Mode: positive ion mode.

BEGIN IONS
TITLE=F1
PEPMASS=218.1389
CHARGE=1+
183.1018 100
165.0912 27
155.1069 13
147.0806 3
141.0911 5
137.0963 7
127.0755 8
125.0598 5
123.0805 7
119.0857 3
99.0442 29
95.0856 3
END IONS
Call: Fragment formulas: 183.1018 C10H15O3+, 165.0912 C10H13O2+, 155.1069 C9H15O2+, 127.0755 C7H11O2+, 123.0805 C8H11O+, 99.0442 C5H7O2+. C10H20NO4+; most likely C10H16O4 as [M+NH4]+. No structure assigned. RT 3.2 min.
Ranked candidates for C10H16O4 [M+NH4]+: 6,9-dioxo-decanoic acid, CC(=O)CCC(=O)CCCCC(=O)O 0.12; other 0.88

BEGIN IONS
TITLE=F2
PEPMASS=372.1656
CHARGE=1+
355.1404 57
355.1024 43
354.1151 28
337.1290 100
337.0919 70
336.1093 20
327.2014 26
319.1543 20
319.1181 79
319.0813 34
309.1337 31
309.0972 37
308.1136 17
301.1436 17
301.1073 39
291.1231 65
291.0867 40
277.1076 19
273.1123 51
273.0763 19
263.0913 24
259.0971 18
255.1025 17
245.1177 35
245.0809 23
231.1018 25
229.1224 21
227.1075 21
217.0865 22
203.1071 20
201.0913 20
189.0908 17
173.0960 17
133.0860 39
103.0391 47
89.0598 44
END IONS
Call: Peaks explained: 337.1290 C17H21O7+, 319.1181 C17H19O6+, 291.1231 C16H19O5+, 273.1123 C16H17O4+. C17H26NO8+; most likely C17H22O8 as [M+NH4]+. No structure assigned. RT 3.2 min.

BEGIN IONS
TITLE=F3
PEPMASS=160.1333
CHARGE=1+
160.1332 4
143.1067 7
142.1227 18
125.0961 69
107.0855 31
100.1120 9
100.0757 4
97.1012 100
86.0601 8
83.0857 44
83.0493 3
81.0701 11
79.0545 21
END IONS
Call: Assigned ions: 125.0961 C8H13O+, 107.0855 C8H11+, 97.1012 C7H13+, 83.0857 C6H11+. Composition C8H18NO2+; not identified further. RT 3.2 min.

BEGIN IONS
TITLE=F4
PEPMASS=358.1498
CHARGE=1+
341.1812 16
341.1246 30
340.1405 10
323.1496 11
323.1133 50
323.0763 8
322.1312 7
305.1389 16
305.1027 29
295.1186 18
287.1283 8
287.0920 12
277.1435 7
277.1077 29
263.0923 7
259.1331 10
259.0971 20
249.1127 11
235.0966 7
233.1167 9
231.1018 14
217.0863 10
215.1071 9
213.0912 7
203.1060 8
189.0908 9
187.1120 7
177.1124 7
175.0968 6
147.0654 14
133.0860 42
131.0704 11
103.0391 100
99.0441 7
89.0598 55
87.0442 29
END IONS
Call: Fragments: 103.0391 C4H7O3+, 89.0598 C4H9O2+. Composition C16H24NO8+; not identified further. RT 3.3 min.

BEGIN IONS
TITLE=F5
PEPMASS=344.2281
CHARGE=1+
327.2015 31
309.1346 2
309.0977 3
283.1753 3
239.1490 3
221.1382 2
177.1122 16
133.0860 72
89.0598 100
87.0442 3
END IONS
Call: [M+NH4]+ of C14H30O8: heptaethylene glycol, OCCOCCOCCOCCOCCOCCOCCO. Likely class: Organooxygen compounds. RT 3.3 min.
Ranked candidates for C14H30O8 [M+NH4]+: heptaethylene glycol, OCCOCCOCCOCCOCCOCCOCCO 0.96; other 0.04

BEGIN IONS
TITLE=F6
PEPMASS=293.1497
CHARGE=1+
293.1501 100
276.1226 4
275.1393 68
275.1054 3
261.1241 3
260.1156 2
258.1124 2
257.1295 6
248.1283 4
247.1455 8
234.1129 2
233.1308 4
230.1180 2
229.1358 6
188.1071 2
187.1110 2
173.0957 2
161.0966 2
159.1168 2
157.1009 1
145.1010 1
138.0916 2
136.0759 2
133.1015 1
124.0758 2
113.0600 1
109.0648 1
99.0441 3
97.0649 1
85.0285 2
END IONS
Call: Fragment formulas: 275.1393 C15H19N2O3+, 257.1295 C15H17N2O2+, 248.1283 C14H18NO3+. Composition C15H21N2O4+; not identified further. RT 3.4 min.

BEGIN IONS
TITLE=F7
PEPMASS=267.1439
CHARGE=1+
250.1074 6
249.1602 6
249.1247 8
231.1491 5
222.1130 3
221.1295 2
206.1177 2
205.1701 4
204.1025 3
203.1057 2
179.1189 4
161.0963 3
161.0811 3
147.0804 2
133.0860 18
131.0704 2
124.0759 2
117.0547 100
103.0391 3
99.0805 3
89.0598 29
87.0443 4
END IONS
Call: Peaks explained: 133.0860 C6H13O3+, 117.0547 C5H9O3+, 89.0598 C4H9O2+, 87.0443 C4H7O2+. C11H23O7+; most likely C11H22O7 as [M+H]+. No structure assigned. Likely class: Carboxylic acids and derivatives. RT 3.4 min.
Ranked candidates for C11H22O7 [M+H]+: COC(=O)COCCOCCOCCOCCO 0.22; other 0.78

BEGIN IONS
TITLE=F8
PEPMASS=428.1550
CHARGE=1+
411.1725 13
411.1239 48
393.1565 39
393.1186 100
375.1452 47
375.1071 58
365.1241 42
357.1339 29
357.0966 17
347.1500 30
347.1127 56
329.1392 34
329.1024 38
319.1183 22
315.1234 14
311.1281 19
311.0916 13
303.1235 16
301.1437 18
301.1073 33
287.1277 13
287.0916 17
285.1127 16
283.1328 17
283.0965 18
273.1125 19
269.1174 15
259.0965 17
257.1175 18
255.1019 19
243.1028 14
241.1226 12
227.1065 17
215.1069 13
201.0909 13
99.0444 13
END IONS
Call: Main product ions: 393.1186 C19H21O9+, 375.1071 C19H19O8+, 365.1241 C18H21O8+, 347.1127 C18H19O7+, 329.1024 C18H17O6+, 301.1073 C17H17O5+. C19H26NO10+; most likely C19H22O10 as [M+NH4]+. No structure assigned. RT 3.5 min.

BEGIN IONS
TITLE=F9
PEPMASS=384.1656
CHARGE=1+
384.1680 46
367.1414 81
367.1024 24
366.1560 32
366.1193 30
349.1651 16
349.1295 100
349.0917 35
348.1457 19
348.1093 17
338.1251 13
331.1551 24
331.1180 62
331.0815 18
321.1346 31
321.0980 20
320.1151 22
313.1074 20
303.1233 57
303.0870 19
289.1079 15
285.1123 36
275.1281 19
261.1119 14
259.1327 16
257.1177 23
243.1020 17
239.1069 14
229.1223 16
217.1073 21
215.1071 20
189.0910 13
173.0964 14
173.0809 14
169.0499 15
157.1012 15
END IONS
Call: Fragment formulas: 349.1295 C18H21O7+, 331.1180 C18H19O6+, 303.1233 C17H19O5+, 285.1123 C17H17O4+. Composition C18H26NO8+; not identified further. RT 3.5 min.

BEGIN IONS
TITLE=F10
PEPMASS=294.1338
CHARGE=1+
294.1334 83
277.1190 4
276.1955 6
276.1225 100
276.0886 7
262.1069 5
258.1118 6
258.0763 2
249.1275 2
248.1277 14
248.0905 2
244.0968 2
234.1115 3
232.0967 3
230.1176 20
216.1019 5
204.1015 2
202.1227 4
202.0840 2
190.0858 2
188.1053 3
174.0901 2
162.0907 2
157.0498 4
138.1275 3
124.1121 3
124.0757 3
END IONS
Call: Peaks explained: 276.1225 C15H18NO4+, 262.1069 C14H16NO4+, 258.1118 C15H16NO3+, 248.1277 C14H18NO3+, 230.1176 C14H16NO2+, 216.1019 C13H14NO2+. C15H20NO5+; most likely C15H19NO5 as [M+H]+. No structure assigned. RT 3.5 min.

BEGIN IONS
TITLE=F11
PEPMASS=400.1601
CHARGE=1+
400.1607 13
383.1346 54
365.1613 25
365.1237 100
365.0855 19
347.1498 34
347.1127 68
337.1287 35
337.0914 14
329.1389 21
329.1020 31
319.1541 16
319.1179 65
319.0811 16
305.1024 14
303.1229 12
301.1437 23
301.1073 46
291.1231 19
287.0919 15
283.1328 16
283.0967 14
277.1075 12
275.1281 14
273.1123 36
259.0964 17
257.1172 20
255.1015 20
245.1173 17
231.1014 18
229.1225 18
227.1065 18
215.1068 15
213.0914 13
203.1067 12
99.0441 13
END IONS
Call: Peaks explained: 383.1346 C18H23O9+, 365.1237 C18H21O8+, 347.1127 C18H19O7+, 319.1179 C17H19O6+. Composition C18H26NO9+; not identified further. RT 3.5 min.

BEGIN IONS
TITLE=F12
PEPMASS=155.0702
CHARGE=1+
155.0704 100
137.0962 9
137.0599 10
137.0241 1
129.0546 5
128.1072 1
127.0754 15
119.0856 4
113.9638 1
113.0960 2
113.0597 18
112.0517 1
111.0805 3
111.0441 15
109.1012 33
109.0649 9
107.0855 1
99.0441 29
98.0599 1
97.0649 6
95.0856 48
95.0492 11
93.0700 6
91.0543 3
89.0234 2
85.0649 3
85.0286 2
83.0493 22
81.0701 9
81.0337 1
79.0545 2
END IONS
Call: Fragment formulas: 127.0754 C7H11O2+, 113.0597 C6H9O2+, 99.0441 C5H7O2+, 83.0493 C5H7O+. Composition C8H11O3+; not identified further. Possibly formed in the source. RT 3.6 min.

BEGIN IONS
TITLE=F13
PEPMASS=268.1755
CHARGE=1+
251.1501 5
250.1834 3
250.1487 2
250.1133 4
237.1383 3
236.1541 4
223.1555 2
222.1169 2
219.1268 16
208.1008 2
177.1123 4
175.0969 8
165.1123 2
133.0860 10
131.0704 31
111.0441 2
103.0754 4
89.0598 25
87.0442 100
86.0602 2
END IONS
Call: Fragment formulas: 251.1501 C11H23O6+, 175.0969 C8H15O4+, 133.0860 C6H13O3+, 131.0704 C6H11O3+, 89.0598 C4H9O2+, 87.0442 C4H7O2+. C11H26NO6+; most likely C11H22O6 as [M+NH4]+. No structure assigned. RT 3.6 min.
Ranked candidates for C11H22O6 [M+NH4]+: methyl 3-[2-[2-(2-methoxyethoxy)ethoxy]ethoxy]propanoate, COCCOCCOCCOCCC(=O)OC 0.12; other 0.88

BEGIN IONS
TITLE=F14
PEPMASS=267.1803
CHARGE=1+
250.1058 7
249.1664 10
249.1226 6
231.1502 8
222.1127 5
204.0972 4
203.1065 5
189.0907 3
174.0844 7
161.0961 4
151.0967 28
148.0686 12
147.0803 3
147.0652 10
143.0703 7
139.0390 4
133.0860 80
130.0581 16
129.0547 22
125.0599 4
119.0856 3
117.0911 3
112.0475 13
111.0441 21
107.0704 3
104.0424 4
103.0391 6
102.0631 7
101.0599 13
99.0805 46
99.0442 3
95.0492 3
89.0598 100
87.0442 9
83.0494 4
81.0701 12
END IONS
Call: Assigned ions: 151.0967 C6H15O4+, 133.0860 C6H13O3+, 99.0805 C6H11O+, 89.0598 C4H9O2+. C12H27O6+; most likely C12H26O6 as [M+H]+. No structure assigned. RT 3.6 min.

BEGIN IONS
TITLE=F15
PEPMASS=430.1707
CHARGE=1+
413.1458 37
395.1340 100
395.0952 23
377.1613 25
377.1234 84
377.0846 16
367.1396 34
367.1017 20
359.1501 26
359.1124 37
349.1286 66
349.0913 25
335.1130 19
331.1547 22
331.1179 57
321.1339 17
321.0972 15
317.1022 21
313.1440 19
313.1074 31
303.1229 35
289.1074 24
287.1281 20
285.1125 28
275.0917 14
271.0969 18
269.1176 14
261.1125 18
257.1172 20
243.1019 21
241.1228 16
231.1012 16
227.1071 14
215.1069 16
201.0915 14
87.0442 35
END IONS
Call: Main product ions: 395.1340 C19H23O9+, 377.1234 C19H21O8+, 349.1286 C18H21O7+, 331.1179 C18H19O6+. C19H28NO10+; most likely C19H24O10 as [M+NH4]+. No structure assigned. RT 3.7 min.

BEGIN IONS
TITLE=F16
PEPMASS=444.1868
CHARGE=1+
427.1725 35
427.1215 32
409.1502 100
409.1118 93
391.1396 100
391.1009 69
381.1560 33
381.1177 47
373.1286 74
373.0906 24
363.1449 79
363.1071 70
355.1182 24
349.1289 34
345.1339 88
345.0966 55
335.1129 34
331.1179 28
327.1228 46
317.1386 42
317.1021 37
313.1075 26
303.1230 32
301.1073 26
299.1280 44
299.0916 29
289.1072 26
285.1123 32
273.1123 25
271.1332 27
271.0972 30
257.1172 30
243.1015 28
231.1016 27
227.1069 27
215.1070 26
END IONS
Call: Peaks explained: 409.1502 C20H25O9+, 391.1396 C20H23O8+. C20H30NO10+; most likely C20H26O10 as [M+NH4]+. No structure assigned. RT 3.7 min.

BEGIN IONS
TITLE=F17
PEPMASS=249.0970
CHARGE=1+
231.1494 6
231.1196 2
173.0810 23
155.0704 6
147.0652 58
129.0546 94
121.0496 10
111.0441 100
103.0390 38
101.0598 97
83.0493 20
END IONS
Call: Main product ions: 147.0652 C6H11O4+, 129.0546 C6H9O3+, 111.0441 C6H7O2+, 101.0598 C5H9O2+. C10H17O7+; most likely C10H16O7 as [M+H]+. No structure assigned. RT 3.7 min.
Ranked candidates for C10H16O7 [M+H]+: 6-[2-(carboxymethoxy)ethoxy]-6-oxohexanoic acid, O=C(O)CCCCC(=O)OCCOCC(=O)O (in silico) 0.18; other 0.82

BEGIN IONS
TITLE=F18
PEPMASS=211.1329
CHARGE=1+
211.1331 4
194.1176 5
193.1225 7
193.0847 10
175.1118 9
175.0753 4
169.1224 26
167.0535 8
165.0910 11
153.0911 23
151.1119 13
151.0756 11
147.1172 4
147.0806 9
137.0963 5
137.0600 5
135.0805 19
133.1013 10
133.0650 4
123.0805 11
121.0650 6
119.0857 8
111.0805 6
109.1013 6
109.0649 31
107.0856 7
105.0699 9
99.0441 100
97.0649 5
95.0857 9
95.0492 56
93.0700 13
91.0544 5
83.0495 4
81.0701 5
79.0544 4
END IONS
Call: Fragments: 109.0649 C7H9O+, 99.0441 C5H7O2+, 95.0492 C6H7O+. Composition C12H19O3+; not identified further. RT 3.7 min.

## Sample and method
Source given for the study: environmental samples
MS platform: Q Exactive
Study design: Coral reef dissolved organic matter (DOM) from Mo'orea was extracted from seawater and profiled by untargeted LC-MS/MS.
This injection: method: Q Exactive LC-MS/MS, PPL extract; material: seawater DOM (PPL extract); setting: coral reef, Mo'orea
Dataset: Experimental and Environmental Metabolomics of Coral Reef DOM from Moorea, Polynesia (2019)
